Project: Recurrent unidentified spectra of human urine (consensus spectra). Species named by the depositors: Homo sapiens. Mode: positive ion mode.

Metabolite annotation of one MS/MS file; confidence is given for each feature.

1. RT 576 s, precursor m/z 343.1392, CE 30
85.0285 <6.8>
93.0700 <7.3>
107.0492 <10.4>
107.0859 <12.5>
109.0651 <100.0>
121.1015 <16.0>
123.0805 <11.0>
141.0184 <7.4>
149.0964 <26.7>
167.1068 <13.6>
Composition C16H23O8+; not identified further.
Peak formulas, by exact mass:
85.0285 = C4H5O2+
93.0700 = C7H9+
107.0492 = C7H7O+
107.0859 = C8H11+
109.0651 = C7H9O+
121.1015 = C9H13+
123.0805 = C8H11O+
141.0184 = C6H5O4+
149.0964 = C10H13O+ (loss of C6H10O7)
167.1068 = C10H15O2+ (loss of C6H8O6)

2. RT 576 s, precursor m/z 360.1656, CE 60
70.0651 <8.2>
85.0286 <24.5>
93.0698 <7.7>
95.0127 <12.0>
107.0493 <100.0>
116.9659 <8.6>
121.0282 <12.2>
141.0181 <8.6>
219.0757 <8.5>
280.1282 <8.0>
Likely formula C16H22O8 ([M+NH4]+, ion C16H26NO8+).
Peak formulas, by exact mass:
85.0286 = C4H5O2+
93.0698 = C7H9+
95.0127 = C5H3O2+
107.0493 = C7H7O+
121.0282 = C7H5O2+
141.0181 = C6H5O4+

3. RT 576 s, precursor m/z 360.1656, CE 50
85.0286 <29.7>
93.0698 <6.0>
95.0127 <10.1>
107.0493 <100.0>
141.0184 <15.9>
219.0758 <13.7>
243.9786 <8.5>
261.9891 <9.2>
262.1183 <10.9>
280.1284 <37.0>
Likely formula C16H22O8 ([M+NH4]+, ion C16H26NO8+).
Peak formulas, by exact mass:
85.0286 = C4H5O2+
93.0698 = C7H9+
95.0127 = C5H3O2+
107.0493 = C7H7O+
141.0184 = C6H5O4+

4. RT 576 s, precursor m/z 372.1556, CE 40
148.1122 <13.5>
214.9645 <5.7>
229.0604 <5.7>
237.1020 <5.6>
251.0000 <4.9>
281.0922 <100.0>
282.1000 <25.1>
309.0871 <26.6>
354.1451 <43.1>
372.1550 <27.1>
Tentative composition C19H22N3O5+.
Peak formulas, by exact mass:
148.1122 = C10H14N+
229.0604 = C12H9N2O3+ (loss of C7H13NO2)
237.1020 = C15H13N2O+ (loss of C4H9NO4)
281.0922 = C16H13N2O3+ (loss of C3H9NO2)
282.1000 = C16H14N2O3+•
309.0871 = C17H13N2O4+ (loss of C2H9NO)
354.1451 = C19H20N3O4+ (loss of H2O)
372.1550 = precursor

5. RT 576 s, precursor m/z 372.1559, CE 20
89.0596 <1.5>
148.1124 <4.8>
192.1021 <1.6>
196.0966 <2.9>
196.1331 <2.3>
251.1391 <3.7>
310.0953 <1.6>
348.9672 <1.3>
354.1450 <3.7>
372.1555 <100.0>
Tentative composition C19H22N3O5+.
Peak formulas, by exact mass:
148.1124 = C10H14N+
192.1021 = C11H14NO2+ (loss of C8H8N2O3)
196.0966 = C10H14NO3+ (loss of C9H8N2O2)
196.1331 = C11H18NO2+ (loss of C8H4N2O3)
251.1391 = C13H19N2O3+ (loss of C6H3NO2)
310.0953 = C17H14N2O4+•
354.1450 = C19H20N3O4+ (loss of H2O)
372.1555 = precursor

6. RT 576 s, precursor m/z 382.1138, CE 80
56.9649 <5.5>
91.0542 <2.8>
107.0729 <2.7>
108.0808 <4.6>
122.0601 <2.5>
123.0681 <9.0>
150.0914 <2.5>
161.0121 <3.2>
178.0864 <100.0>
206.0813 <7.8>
Tentative composition C17H20NO9+.
Peak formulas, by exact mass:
108.0808 = C7H10N+
178.0864 = C10H12NO2+
206.0813 = C11H12NO3+ (loss of C6H8O6)

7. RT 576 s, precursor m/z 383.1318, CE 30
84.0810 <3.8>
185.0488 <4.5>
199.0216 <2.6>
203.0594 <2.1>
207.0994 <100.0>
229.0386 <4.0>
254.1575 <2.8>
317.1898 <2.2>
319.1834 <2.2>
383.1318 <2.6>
Likely formula C16H24O9 ([M+Na]+, ion C16H24NaO9+).
Peak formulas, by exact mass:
207.0994 = C10H16NaO3+ (loss of C6H8O6)
383.1318 = precursor

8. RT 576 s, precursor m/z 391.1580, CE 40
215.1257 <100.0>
Likely formula C15H28O10 ([M+Na]+, ion C15H28NaO10+).
Peak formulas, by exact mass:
215.1257 = C9H20NaO4+ (loss of C6H8O6)
